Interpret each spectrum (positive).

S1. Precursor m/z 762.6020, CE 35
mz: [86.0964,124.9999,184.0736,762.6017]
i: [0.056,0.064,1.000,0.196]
[M+H]+ of PC 34:0, C42H84NO8P. (p = 0.94). RT = 492 s.
Peaks:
86.0964 C5H12N+
124.9999 C2H6O4P+
184.0736 C5H15NO4P+
762.6017 C42H85NO8P+ precursor

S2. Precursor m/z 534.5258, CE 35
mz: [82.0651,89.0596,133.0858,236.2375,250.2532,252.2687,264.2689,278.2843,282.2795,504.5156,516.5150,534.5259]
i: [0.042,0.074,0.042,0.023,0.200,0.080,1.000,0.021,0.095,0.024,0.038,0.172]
The ion is C35H68NO2+. (p = 1.00). RT = 492 s.
Peaks:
82.0651 C5H8N+
250.2532 C17H32N+
252.2687 C17H34N+
264.2689 C18H34N+
282.2795 C18H36NO+
534.5259 C35H68NO2+ precursor

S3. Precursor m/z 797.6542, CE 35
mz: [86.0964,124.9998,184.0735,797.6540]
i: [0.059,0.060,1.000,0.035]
[M+H]+ of SM 41:3;O2, C46H89N2O6P. (p = 0.98). RT = 478 s.
Peaks:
86.0964 C5H12N+
124.9998 C2H6O4P+
184.0735 C5H15NO4P+
797.6540 C46H90N2O6P+ precursor

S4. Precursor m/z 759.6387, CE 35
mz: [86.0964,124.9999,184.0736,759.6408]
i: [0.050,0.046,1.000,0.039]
Ion C43H88N2O6P+, likely [M+H]+ of C43H87N2O6P; structure open. (p = 0.99). RT = 497 s.
Peaks:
86.0964 C5H12N+
124.9999 C2H6O4P+
184.0736 C5H15NO4P+
759.6408 C43H88N2O6P+ precursor

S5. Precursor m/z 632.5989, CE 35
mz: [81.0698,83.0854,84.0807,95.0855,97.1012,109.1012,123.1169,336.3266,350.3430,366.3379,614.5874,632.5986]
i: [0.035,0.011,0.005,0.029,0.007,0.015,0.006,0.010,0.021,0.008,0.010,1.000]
The ion is C41H78NO3+. (p = 0.99). RT = 488 s.
Peaks:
81.0698 C6H9+
83.0854 C6H11+
84.0807 C5H10N+
95.0855 C7H11+
97.1012 C7H13+
109.1012 C8H13+
123.1169 C9H15+
336.3266 C22H42NO+
350.3430 C23H44NO+
366.3379 C23H44NO2+
614.5874 C41H76NO2+
632.5986 C41H78NO3+ precursor

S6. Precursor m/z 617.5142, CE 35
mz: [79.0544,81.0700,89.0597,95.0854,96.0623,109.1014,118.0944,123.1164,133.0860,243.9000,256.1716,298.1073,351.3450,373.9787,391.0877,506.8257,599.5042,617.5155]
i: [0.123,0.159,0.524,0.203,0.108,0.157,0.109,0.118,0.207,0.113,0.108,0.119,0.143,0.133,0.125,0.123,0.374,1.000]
The ion is C39H69O5+. (p = 0.92). RT = 477 s.
Peaks:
79.0544 C6H7+
81.0700 C6H9+
95.0854 C7H11+
109.1014 C8H13+
123.1164 C9H15+
599.5042 C39H67O4+
617.5155 C39H69O5+ precursor

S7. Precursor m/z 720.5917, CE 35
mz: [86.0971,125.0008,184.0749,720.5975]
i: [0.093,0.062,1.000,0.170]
The ion is C40H83NO7P+. (p = 1.00). RT = 476 s.
Peaks:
86.0971 C5H12N+
125.0008 C2H6O4P+
184.0749 C12H10NO+
720.5975 C40H83NO7P+ precursor

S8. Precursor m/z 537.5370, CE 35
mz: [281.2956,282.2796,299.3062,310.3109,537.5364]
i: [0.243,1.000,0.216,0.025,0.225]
The ion is C34H69N2O2+. (p = 1.00). RT = 484 s.
Peaks:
281.2956 C18H37N2+
282.2796 C18H36NO+
299.3062 C18H39N2O+
537.5364 C34H69N2O2+ precursor

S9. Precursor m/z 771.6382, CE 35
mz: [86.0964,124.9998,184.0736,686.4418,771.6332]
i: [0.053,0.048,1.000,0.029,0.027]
[M+H]+ of SM 39:2;O2, C44H87N2O6P (rule-based lipid annotation). RT = 478 s.
Peaks:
86.0964 C5H12N+
124.9998 C2H6O4P+
184.0736 C5H15NO4P+
771.6332 C44H88N2O6P+ precursor

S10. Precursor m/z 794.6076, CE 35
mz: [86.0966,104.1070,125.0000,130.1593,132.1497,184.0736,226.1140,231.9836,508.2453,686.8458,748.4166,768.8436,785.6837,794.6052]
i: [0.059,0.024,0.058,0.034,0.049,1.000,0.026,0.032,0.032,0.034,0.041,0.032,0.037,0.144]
ether phosphatidylcholine; PC O-38:5; C46H84NO7P; [M+H]+. Only the total of carbons and double bonds is known. RT = 474 s.
Peaks:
86.0966 C5H12N+
125.0000 C2H6O4P+
184.0736 C5H15NO4P+
794.6052 C46H85NO7P+ precursor

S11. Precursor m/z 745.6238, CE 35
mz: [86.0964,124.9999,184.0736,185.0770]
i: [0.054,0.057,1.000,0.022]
[M+H]+ of SM 37:1;O2, C42H85N2O6P (rule-based lipid annotation). RT = 473 s.
Peaks:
86.0964 C5H12N+
124.9999 C2H6O4P+
184.0736 C5H15NO4P+

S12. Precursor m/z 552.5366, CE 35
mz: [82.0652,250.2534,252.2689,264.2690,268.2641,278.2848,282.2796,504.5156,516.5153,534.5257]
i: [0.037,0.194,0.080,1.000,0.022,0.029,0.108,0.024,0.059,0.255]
Level 3: Cer 18:1;O2/17:0 | C35H69NO3 | [M+H]+. RT = 491 s.
Peaks:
250.2534 C17H32N+
252.2689 C17H34N+
264.2690 C18H34N+
282.2796 C18H36NO+
516.5153 C35H66NO+
534.5257 C35H68NO2+

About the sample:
Sample origin: Homo sapiens
Instrument: Obitrap ID-X Tribrid
Decomposition stage: Fresh
Time: 2-10 days (fresh, pre-placement)
Clinical group: deceased body donor
Method: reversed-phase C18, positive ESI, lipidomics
Material: tibial bone
Title: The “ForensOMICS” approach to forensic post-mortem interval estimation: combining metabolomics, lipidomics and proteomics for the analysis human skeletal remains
